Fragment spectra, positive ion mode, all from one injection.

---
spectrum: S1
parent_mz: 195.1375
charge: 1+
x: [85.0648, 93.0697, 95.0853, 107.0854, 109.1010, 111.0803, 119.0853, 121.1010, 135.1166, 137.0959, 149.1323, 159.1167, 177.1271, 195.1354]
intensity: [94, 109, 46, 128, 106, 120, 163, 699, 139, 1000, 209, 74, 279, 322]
ann: ["C5H9O+ (loss of C7H10O)", "C7H9+ (loss of C5H10O2)", "C7H11+ (loss of C5H8O2)", "C8H11+ (loss of C4H8O2)", "C8H13+ (loss of C4H6O2)", "C7H11O+ (loss of C5H8O)", "C9H11+ (loss of C3H8O2)", "C9H13+ (loss of C3H6O2)", "C10H15+ (loss of C2H4O2)", "C9H13O+ (loss of C3H6O)", "C11H17+ (loss of CH2O2)", "C12H15+ (loss of 2 H2O)", "C12H17O+ (loss of H2O)", "C12H19O2+ precursor"]
Annotation: The ion is C12H19O2+. Estimated probability 1.00. Observed at 3.1 min.

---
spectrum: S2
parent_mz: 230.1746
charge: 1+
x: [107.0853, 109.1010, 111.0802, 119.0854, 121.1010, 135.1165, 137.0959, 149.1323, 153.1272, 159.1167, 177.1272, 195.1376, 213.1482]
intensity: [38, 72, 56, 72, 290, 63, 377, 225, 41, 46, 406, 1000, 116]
ann: [null, "C8H13+ (loss of C4H11NO3)", "C7H11O+ (loss of C5H13NO2)", "C9H11+ (loss of C3H13NO3)", "C9H13+ (loss of C3H11NO3)", "C10H15+ (loss of C2H9NO3)", "C9H13O+ (loss of C3H11NO2)", "C11H17+ (loss of CH7NO3)", "C10H17O+ (loss of C2H7NO2)", "C12H15+ (loss of H9NO3)", "C12H17O+ (loss of 2 H2O + NH3)", "C12H19O2+ (loss of H2O + NH3)", "C12H21O3+ (loss of NH3)"]
Annotation: Likely formula C12H20O3 ([M+NH4]+, ion C12H24NO3+). Class: Lactones. Estimated probability 0.97. Observed at 3.1 min.

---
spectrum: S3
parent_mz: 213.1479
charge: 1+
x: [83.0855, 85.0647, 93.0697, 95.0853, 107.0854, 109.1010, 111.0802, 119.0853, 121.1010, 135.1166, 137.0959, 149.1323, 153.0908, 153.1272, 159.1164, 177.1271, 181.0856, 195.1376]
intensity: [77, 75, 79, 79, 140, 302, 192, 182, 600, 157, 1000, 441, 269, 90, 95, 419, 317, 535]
ann: ["C6H11+ (loss of C6H10O3)", "C5H9O+ (loss of C7H12O2)", "C7H9+ (loss of C5H12O3)", "C7H11+ (loss of C5H10O3)", "C8H11+ (loss of C4H10O3)", "C8H13+ (loss of C4H8O3)", "C7H11O+ (loss of C5H10O2)", "C9H11+ (loss of C3H10O3)", "C9H13+ (loss of C3H8O3)", "C10H15+ (loss of C2H6O3)", "C9H13O+ (loss of C3H8O2)", "C11H17+ (loss of CH2O2 + H2O)", "C9H13O2+ (loss of C3H8O)", "C10H17O+ (loss of C2H4O2)", "C12H15+ (loss of 3 H2O)", "C12H17O+ (loss of 2 H2O)", null, "C12H19O2+ (loss of H2O)"]
Annotation: Likely formula C12H20O3 ([M+H]+, ion C12H21O3+). Estimated probability 0.93. Observed at 3.1 min.

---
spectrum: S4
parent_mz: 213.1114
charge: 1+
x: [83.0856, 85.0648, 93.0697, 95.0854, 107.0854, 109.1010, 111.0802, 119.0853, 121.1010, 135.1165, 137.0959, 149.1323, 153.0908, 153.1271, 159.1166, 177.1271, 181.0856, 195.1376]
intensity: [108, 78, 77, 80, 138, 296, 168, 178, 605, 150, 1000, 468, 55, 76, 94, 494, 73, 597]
ann: ["C6H11+ (loss of C5H6O4)", "C5H9O+ (loss of C6H8O3)", "C7H9+ (loss of C4H8O4)", "C7H11+ (loss of C4H6O4)", "C8H11+ (loss of C3H6O4)", "C8H13+ (loss of C3H4O4)", "C7H11O+ (loss of C4H6O3)", "C9H11+ (loss of C2H6O4)", "C9H13+ (loss of C2H4O4)", "C10H15+ (loss of CH2O4)", "C9H13O+ (loss of C2H4O3)", null, "C9H13O2+ (loss of C2H4O2)", null, null, null, "C10H13O3+ (loss of CH4O)", null]
Annotation: The ion is C11H17O4+. Estimated probability 0.93. Observed at 3.1 min.

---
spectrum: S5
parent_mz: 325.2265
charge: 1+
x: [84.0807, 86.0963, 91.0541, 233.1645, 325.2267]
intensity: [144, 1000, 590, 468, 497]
ann: ["C5H10N+", "C5H12N+", "C7H7+ benzyl/tropylium", "C14H21N2O+ (loss of C7H8)", "C21H29N2O+ precursor"]
Annotation: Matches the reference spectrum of Denatonium. Formula C21H29N2O, ion [M]+, structure CC[N+](CC)(CC(=O)Nc1c(C)cccc1C)Cc1ccccc1. Observed at 3.1 min.

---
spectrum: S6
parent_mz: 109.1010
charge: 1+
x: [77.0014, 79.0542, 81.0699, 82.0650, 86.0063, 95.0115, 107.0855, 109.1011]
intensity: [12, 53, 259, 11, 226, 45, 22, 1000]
ann: [null, "C6H7+ (loss of C2H6)", "C6H9+ (loss of C2H4)", null, null, null, null, "C8H13+ precursor"]
Annotation: The ion is C8H13+. Possibly formed in the source. Estimated probability 1.00. Observed at 3.2 min.

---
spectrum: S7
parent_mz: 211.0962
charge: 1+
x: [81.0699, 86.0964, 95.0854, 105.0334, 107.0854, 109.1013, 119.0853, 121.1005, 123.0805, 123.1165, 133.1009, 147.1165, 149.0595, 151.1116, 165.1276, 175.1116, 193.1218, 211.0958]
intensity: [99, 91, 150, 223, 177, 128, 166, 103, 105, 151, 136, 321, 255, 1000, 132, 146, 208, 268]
ann: ["C6H9+ (loss of C5H6O4)", null, "C7H11+ (loss of C4H4O4)", "C7H5O+ (loss of C4H10O3)", "C8H11+ (loss of C3H4O4)", "C8H13+ (loss of C3H2O4)", "C9H11+ (loss of C2H4O4)", "C9H13+ (loss of C2H2O4)", "C8H11O+ (loss of C3H4O3)", "C9H15+ (loss of C2O4)", "C10H13+ (loss of CH2O4)", null, "C9H9O2+ (loss of C2H6O2)", null, null, null, null, "C11H15O4+ precursor"]
Annotation: The ion is C11H15O4+. Estimated probability 0.99. Observed at 3.2 min.

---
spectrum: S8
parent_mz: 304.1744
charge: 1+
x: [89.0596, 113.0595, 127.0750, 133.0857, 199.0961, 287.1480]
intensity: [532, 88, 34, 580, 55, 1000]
ann: ["C4H9O2+", "C6H9O2+ (loss of C8H17NO4)", null, "C6H13O3+ (loss of C8H13NO3)", "C10H15O4+ (loss of C4H11NO2)", "C14H23O6+ (loss of NH3)"]
Annotation: The ion is C14H26NO6+. Estimated probability 0.98. Observed at 3.2 min.

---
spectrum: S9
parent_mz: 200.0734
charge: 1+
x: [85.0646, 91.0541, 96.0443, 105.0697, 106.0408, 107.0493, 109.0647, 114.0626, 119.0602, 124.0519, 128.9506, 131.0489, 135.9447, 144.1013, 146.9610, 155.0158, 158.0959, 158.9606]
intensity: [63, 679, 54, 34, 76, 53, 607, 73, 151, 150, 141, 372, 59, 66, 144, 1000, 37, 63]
ann: ["C5H9O+ (loss of C4H5NOS)", "C7H7+ (loss of C2H7NO2S)", "C5H6NO+ (loss of C4H8OS)", null, null, "C7H7O+ (loss of C2H7NOS)", "C7H9O+ (loss of C2H5NOS)", null, null, "C7H8O2+•", null, "C9H7O+ (loss of H7NOS)", null, null, null, "C7H7O2S+ (loss of C2H7N)", null, null]
Annotation: The ion is C9H14NO2S+. Class: Benzene and substituted derivatives. Estimated probability 1.00. Observed at 3.3 min.

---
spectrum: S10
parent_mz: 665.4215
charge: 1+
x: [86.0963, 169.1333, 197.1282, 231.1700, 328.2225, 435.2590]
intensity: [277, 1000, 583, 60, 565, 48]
ann: ["C5H12N+", "C9H17N2O+", "C10H17N2O2+", "C11H23N2O3+", "C16H30N3O4+", "C22H35N4O5+"]
Annotation: Likely formula C33H56N6O8 ([M+H]+, ion C33H57N6O8+). Class: Polypeptides. Estimated probability 0.98. Observed at 3.3 min.

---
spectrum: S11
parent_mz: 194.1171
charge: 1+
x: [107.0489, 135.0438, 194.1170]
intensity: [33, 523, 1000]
ann: ["C7H7O+ (loss of C4H9NO)", "C8H7O2+ (loss of C3H9N)", "C11H16NO2+ precursor"]
Annotation: The ion is C11H16NO2+. Estimated probability 0.99. Observed at 3.4 min.

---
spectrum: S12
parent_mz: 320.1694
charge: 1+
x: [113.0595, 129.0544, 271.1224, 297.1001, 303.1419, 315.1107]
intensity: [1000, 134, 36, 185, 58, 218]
ann: ["C6H9O2+", "C6H9O3+ (loss of C8H17NO4)", null, null, "C14H23O7+ (loss of NH3)", null]
Annotation: Likely formula C14H22O7 ([M+NH4]+, ion C14H26NO7+). Estimated probability 0.93. Observed at 3.4 min.

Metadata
Species: Homo sapiens
Mass spectrometer: Q Exactive
Preparation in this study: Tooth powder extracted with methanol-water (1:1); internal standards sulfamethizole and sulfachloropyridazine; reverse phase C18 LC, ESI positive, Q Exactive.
Clinical group: no disease reported
Method: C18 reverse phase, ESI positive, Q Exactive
Extract: methanol-water (1:1)
Material: tooth powder
Dataset: phase2 1000 teeth
Repository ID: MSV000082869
